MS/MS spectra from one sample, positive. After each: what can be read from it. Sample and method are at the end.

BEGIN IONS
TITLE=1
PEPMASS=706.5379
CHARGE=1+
86.0970 12 C5H12N+
125.0001 5 C2H6O4P+
184.0734 100 C5H15NO4P+
185.0774 6
365.1362 40 C15H26O8P+
366.1392 9
END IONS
Fragments are those of a phosphatidylcholine. Mass fits PC 30:0, C38H76NO8P, as [M+H]+. Sum composition; the individual chains are not resolved. tR 335 s.

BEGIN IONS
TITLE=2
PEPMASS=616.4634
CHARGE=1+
57.0707 16 C4H9+
71.0863 18 C5H11+
73.0655 8 C4H9O+
85.1017 25 C6H13+
87.0447 8 C4H7O2+
89.0603 100 C4H9O2+
91.8889 4
117.0913 8 C6H13O2+
133.0860 44 C6H13O3+
177.1121 8 C8H17O4+
END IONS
C30H66NO11+; most likely C30H62O11 as [M+NH4]+. No structure assigned. Class: Organooxygen compounds. tR 320 s.
Chance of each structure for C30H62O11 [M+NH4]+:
- CCCCCCCCCCOCCOCCOCCOCCOCCOCCOCCOCCOCCOCCO 46%
- other 54%

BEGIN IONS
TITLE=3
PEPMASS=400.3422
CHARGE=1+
60.0816 12 C3H10N+
85.0290 100 C4H5O2+
341.2690 5 C20H37O4+ (loss of C3H9N)
400.3423 36 precursor
END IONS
The ion is C23H46NO4+. tR 329 s.

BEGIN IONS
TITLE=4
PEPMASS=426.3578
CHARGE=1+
60.0816 14 C3H10N+
85.0290 100 C4H5O2+
86.0323 4
426.3578 37 precursor
END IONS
The ion is C25H48NO4+. Class: Fatty Acyls. tR 335 s.

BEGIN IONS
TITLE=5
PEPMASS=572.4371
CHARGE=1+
57.0707 20 C4H9+
71.0862 24 C5H11+
73.0654 8 C4H9O+
79.0550 5 C6H7+
81.0705 5 C6H9+
85.1018 25 C6H13+
87.0447 6 C4H7O2+
88.0400 5
89.0603 100 C4H9O2+
90.0637 6
91.8867 5
93.0704 5 C7H9+
117.0911 4 C6H13O2+
133.0860 50 C6H13O3+
177.1122 10 C8H17O4+
389.3050 8
END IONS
The ion is C28H62NO10+. Class: Organooxygen compounds. tR 321 s.

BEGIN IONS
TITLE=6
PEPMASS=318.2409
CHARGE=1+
52.9993 5 CH2NaO+
69.0706 8 C5H9+
81.0903 5
90.9773 12
91.8875 11
91.8901 5
97.1016 6 C7H13+
105.0705 5 C8H9+
108.0419 6 C4H7NNaO+
109.1017 14 C8H13+
116.1432 5 C7H18N+
165.1270 6 C11H17O+
217.7602 6
312.7331 6
318.2406 100 precursor
END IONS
The ion is C18H33NNaO2+. Another ion of the same compound would help confirm this. tR 297 s.

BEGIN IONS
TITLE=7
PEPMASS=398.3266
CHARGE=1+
60.0816 14 C3H10N+
71.0862 4 C5H11+
85.0290 100 C4H5O2+
85.1018 5 C6H13+
91.8882 4
101.0602 5 C5H9O2+
111.0445 4 C6H7O2+
129.0549 5 C6H9O3+
352.1929 5
398.3264 32 precursor
END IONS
[M+H]+ of CAR 16:1, C23H43NO4 (rule-based lipid annotation). tR 309 s.

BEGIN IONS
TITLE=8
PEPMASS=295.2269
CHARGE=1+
55.0551 26 C4H7+
57.0707 55 C4H9+
67.0550 58 C5H7+
69.0706 57 C5H9+
71.0862 100 C5H11+
79.0549 40 C6H7+
81.0705 87 C6H9+
83.0862 59 C6H11+
90.9772 56
91.0548 24 C7H7+
93.0704 73 C7H9+
95.0861 78 C7H11+
97.1016 34 C7H13+
99.0810 43 C6H11O+
107.0859 59 C8H11+
109.1016 42 C8H13+
119.0858 23 C9H11+
121.1014 90 C9H13+
133.1013 23 C10H13+
135.1170 80 C10H15+
149.1326 33 C11H17+
151.1119 34 C10H15O+
161.1325 31 C12H17+
179.1429 28 C12H19O+
233.2263 41 C17H29+ (loss of CH2O3)
261.2216 27
277.2163 59 C18H29O2+ (loss of H2O)
279.2320 55
END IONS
The ion is C18H31O3+. tR 336 s.

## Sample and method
Organism or sample type: Homo sapiens
Mass spectrometer: Q Exactive
Study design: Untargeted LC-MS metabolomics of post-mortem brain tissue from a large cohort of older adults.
Material: brain tissue
Data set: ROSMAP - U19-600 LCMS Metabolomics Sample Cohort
